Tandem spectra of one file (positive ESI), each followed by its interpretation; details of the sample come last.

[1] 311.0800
92.0499;4
108.0440;32 "C6H6NO+"
126.0657;3
127.0515;4 "C5H7N2O2+"
140.0417;3
141.0526;6
154.0608;11 "C6H8N3O2+"
155.0669;6
156.0104;29 "C6H6NO2S+"
156.0759;100 "C6H10N3O2+"
157.0134;5
157.0781;6
158.0055;3
173.0565;9 "C6H9N2O4+"
218.0200;11
230.0821;5
245.1032;13 "C12H13N4O2+ (loss of H2O2S)"
311.0799;17 "C12H15N4O4S+ (precursor)"
ID: [M+H]+ of C12H14N4O4S: Sulfadimethoxine, COc1cc(NS(=O)(=O)c2ccc(N)cc2)nc(OC)n1, or an isomer much like it. Observed at 311 s.
Possible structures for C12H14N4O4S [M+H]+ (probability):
- Sulfadimethoxine, COc1cc(NS(=O)(=O)c2ccc(N)cc2)nc(OC)n1 (0.43)
- sulphamoprine, COc1cc(OC)nc(NS(=O)(=O)c2ccc(N)cc2)n1 (0.09)
- Sulfadoxine, COc1ncnc(NS(=O)(=O)c2ccc(N)cc2)c1OC (0.05)
- none of these (0.43)

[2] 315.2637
95.0861;3
137.1343;4
155.1433;12 "C10H19O+"
212.1998;100 "C13H26NO+"
213.2028;11
ID: The ion is C17H35N2O3+. Observed at 347 s.
Possible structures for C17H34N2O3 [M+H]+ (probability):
- 2-[3-(decanoylamino)propyl-dimethylazaniumyl]acetate, CCCCCCCCCC(=O)NCCC[N+](C)(C)CC(=O)[O-] (0.33)
- none of these (0.67)

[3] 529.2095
105.0340;9 "C7H5O+ benzoyl"
117.0705;10 "C9H9+"
147.0783;6 "C8H12NaO+"
238.1226;41
239.1273;15
260.1043;18
261.1059;6
292.0946;100
293.0962;22
488.6982;11
529.2054;34 "C32H30N2NaO4+ (precursor)"
ID: [M+Na]+ of C32H30N2O4: Asperphenamate, O=C(NC(COC(=O)C(Cc1ccccc1)NC(=O)c1ccccc1)Cc1ccccc1)c1ccccc1. Observed at 480 s.
Possible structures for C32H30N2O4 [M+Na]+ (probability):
- Asperphenamate, O=C(NC(COC(=O)C(Cc1ccccc1)NC(=O)c1ccccc1)Cc1ccccc1)c1ccccc1 (0.97)
- none of these (0.03)

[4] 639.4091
199.0923;1 "C8H16NaO4+"
243.1187;1
287.1468;1
553.2950;1 "C27H46NaO10+ (loss of C6H14)"
639.4092;100 "C33H60NaO10+ (precursor)"
ID: [M+Na]+ of C33H60O10: Nonoxynol-9, CCCCCCCCCc1ccc(OCCOCCOCCOCCOCCOCCOCCOCCOCCO)cc1, or an isomer much like it. Likely class: Phenol ethers. This ion alone may not settle the call. Observed at 517 s.

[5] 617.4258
107.0871;7
121.0649;29 "C8H9O+"
133.0858;45 "C6H13O3+"
135.0790;8
147.0798;23 "C10H11O+"
149.0953;14 "C10H13O+"
163.1112;4
164.1128;6
165.0902;41 "C10H13O2+"
166.0892;5
177.1117;35 "C8H17O4+"
191.1059;7
193.1199;7
207.1340;8
209.1159;14
235.1333;4
247.2048;100 "C17H27O+"
248.2085;23
273.2219;9 "C19H29O+"
291.2307;83 "C19H31O2+"
292.2326;14
335.2553;4
ID: Formula C33H60O10, ion [M+H]+. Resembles Nonoxynol-9 (CCCCCCCCCc1ccc(OCCOCCOCCOCCOCCOCCOCCOCCOCCO)cc1) but not peak for peak; possibly an isomer. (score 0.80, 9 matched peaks). Observed at 521 s.

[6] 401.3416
95.0857;8 "C7H11+"
109.1014;10 "C8H13+"
133.1013;10 "C10H13+"
135.1161;9 "C10H15+"
145.1008;9 "C11H13+"
147.1152;9 "C11H15+"
149.1324;7 "C11H17+"
157.0997;8 "C12H13+"
159.1165;16 "C12H15+"
161.1317;6
163.1106;6 "C11H15O+"
173.1311;6 "C13H17+"
175.1115;17 "C12H15O+"
177.1254;8 "C12H17O+"
201.1267;7 "C14H17O+"
219.2105;7
271.2036;6 "C19H27O+"
341.2846;6 "C24H37O+ (loss of C3H8O)"
365.3189;16 "C27H41+ (loss of 2 H2O)"
383.3307;28 "C27H43O+ (loss of H2O)"
384.3335;7
401.3411;100 "C27H45O2+ (precursor)"
ID: [M+H]+ of C27H44O2. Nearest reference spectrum 7-Oxocholesterol, CC(C)CCCC(C)C1CCC2C3C(=O)C=C4CC(O)CCC4(C)C3CCC12C; the fit is partial, so an isomer is as likely. Observed at 663 s.

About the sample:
Source given for the study: Homo sapiens
Instrument: maXis
Preparation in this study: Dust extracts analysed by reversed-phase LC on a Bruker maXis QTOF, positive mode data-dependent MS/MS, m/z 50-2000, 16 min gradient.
Material: child mattress dust
Health: no asthma
Title: Mattress Dust
Repository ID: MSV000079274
